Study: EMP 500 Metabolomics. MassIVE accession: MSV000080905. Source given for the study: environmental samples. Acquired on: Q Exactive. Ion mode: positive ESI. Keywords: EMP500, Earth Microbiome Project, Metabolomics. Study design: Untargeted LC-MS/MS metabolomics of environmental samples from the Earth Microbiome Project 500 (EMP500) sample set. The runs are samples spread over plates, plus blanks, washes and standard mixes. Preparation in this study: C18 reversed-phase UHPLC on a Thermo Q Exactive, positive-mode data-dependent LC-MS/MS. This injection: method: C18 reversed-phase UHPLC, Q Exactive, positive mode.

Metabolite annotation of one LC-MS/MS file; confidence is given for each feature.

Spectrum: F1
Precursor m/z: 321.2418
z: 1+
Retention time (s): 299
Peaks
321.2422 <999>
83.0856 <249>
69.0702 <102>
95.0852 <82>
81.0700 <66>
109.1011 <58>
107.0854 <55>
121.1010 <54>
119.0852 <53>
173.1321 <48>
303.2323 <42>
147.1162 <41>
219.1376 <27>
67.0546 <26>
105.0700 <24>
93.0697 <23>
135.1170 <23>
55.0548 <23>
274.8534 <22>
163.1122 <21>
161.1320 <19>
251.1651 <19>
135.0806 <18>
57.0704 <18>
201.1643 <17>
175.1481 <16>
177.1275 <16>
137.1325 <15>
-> Ion C20H33O3+, likely [M+H]+ of C20H32O3; structure open.
Annotated peaks: 55.0548 C4H7+ | 57.0704 C4H9+ | 67.0546 C5H7+ | 69.0702 C5H9+ | 81.0700 C6H9+ | 83.0856 C6H11+ | 93.0697 C7H9+ | 95.0852 C7H11+ | 105.0700 C8H9+ | 107.0854 C8H11+ | 109.1011 C8H13+ | 119.0852 C9H11+ | 121.1010 C9H13+ | 135.0806 C9H11O+ loss of C11H22O2 | 135.1170 C10H15+ loss of C10H18O3 | 137.1325 C10H17+ loss of C10H16O3 | 147.1162 C11H15+ loss of C9H18O3 | 161.1320 C12H17+ loss of C8H16O3 | 163.1122 C11H15O+ loss of C9H18O2 | 173.1321 C13H17+ loss of C7H16O3 | 175.1481 C13H19+ loss of C7H14O3 | 177.1275 C12H17O+ loss of C8H16O2 | 201.1643 C15H21+ loss of C5H12O3 | 219.1376 C14H19O2+ loss of C6H14O | 251.1651 C15H23O3+ loss of C5H10 | 303.2323 C20H31O2+ loss of H2O | 321.2422 C20H33O3+ precursor
Possible structures for C20H32O3 [M+H]+ (probability): COC(=O)C1CCC2C(C)(CCC=C(C)C)CCCC2(C)C1=O: 0.07 | 6-Oxocativic acid, CC1=CC(=O)C2C(C)(C)CCCC2(C)C1CCC(C)CC(=O)O: 0.05 | none of these: 0.88

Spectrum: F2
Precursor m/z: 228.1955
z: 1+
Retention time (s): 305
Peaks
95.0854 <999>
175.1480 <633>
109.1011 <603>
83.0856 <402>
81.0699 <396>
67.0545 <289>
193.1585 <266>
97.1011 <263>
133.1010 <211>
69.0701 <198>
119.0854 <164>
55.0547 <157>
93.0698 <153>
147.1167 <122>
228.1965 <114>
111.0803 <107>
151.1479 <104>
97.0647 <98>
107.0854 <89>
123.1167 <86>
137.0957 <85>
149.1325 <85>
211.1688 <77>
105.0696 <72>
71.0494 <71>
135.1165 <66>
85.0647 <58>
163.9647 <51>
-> Composition C13H26NO2+; not identified further.
Annotated peaks: 55.0547 C4H7+ loss of C9H19NO2 | 67.0545 C5H7+ loss of C8H19NO2 | 69.0701 C5H9+ loss of C8H17NO2 | 71.0494 C4H7O+ loss of C9H19NO | 81.0699 C6H9+ loss of C7H17NO2 | 83.0856 C6H11+ loss of C7H15NO2 | 85.0647 C5H9O+ loss of C8H17NO | 93.0698 C7H9+ loss of C6H17NO2 | 95.0854 C7H11+ loss of C6H15NO2 | 97.0647 C6H9O+ loss of C7H17NO | 97.1011 C7H13+ loss of C6H13NO2 | 105.0696 C8H9+ loss of C5H17NO2 | 107.0854 C8H11+ loss of C5H15NO2 | 109.1011 C8H13+ loss of C5H13NO2 | 111.0803 C7H11O+ loss of C6H15NO | 119.0854 C9H11+ loss of C4H15NO2 | 123.1167 C9H15+ loss of C4H11NO2 | 133.1010 C10H13+ loss of C3H13NO2 | 135.1165 C10H15+ loss of C3H11NO2 | 147.1167 C11H15+ loss of C2H11NO2 | 149.1325 C11H17+ loss of C2H9NO2 | 151.1479 C11H19+ loss of C2H7NO2 | 175.1480 C13H19+ loss of 2 H2O + NH3 | 193.1585 C13H21O+ loss of H2O + NH3 | 211.1688 C13H23O2+ loss of NH3 | 228.1965 C13H26NO2+ precursor

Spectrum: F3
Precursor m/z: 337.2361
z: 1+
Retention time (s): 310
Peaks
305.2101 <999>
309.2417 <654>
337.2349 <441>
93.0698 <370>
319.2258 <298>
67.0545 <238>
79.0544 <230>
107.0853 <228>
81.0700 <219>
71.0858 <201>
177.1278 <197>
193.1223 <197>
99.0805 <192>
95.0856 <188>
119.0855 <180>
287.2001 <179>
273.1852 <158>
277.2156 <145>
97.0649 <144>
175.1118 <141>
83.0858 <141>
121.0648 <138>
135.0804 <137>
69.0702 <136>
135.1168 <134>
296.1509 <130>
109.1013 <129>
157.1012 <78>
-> Composition C20H33O4+; not identified further.
Annotated peaks: 67.0545 C5H7+ | 69.0702 C5H9+ | 71.0858 C5H11+ | 79.0544 C6H7+ | 81.0700 C6H9+ | 83.0858 C6H11+ | 93.0698 C7H9+ | 95.0856 C7H11+ | 97.0649 C6H9O+ | 99.0805 C6H11O+ | 107.0853 C8H11+ | 109.1013 C8H13+ | 119.0855 C9H11+ | 121.0648 C8H9O+ | 135.0804 C9H11O+ | 135.1168 C10H15+ | 157.1012 C12H13+ loss of C8H20O4 | 175.1118 C12H15O+ loss of C8H18O3 | 177.1278 C12H17O+ loss of C8H16O3 | 193.1223 C12H17O2+ loss of C8H16O2 | 273.1852 C18H25O2+ loss of C2H8O2 | 277.2156 C18H29O2+ loss of C2H4O2 | 287.2001 C19H27O2+ loss of CH6O2 | 305.2101 C19H29O3+ loss of CH4O | 309.2417 C19H33O3+ loss of CO | 319.2258 C20H31O3+ loss of H2O | 337.2349 C20H33O4+ precursor

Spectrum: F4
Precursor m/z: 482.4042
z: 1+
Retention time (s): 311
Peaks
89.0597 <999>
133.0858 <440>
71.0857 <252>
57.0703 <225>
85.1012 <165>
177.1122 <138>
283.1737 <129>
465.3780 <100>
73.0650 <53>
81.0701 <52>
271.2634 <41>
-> Ion C25H56NO7+, likely [M+NH4]+ of C25H52O7; structure open. Class: Organooxygen compounds.
Annotated peaks: 57.0703 C4H9+ | 71.0857 C5H11+ | 73.0650 C4H9O+ | 81.0701 C6H9+ | 85.1012 C6H13+ | 283.1737 C12H27O7+ loss of C13H29N | 465.3780 C25H53O7+ loss of NH3
Possible structures for C25H52O7 [M+NH4]+ (probability): CCCCCCCCCCCCCOCCOCCOCCOCCOCCOCCO: 0.30 | CC(C)CCCCCCCCCCOCCOCCOCCOCCOCCOCCO: 0.11 | none of these: 0.59

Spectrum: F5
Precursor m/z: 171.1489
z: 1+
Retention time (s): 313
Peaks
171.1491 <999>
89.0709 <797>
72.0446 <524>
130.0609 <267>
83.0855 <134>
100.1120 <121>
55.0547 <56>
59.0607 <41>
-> Ion C9H19N2O+, likely [M+H]+ of C9H18N2O; structure open.
Annotated peaks: 55.0547 C4H7+ loss of C5H12N2O | 59.0607 C2H7N2+ loss of C7H12O | 72.0446 C3H6NO+ loss of C6H13N | 83.0855 C6H11+ loss of C3H8N2O | 89.0709 C3H9N2O+ loss of C6H10 | 100.1120 C6H14N+ loss of C3H5NO | 171.1491 C9H19N2O+ precursor
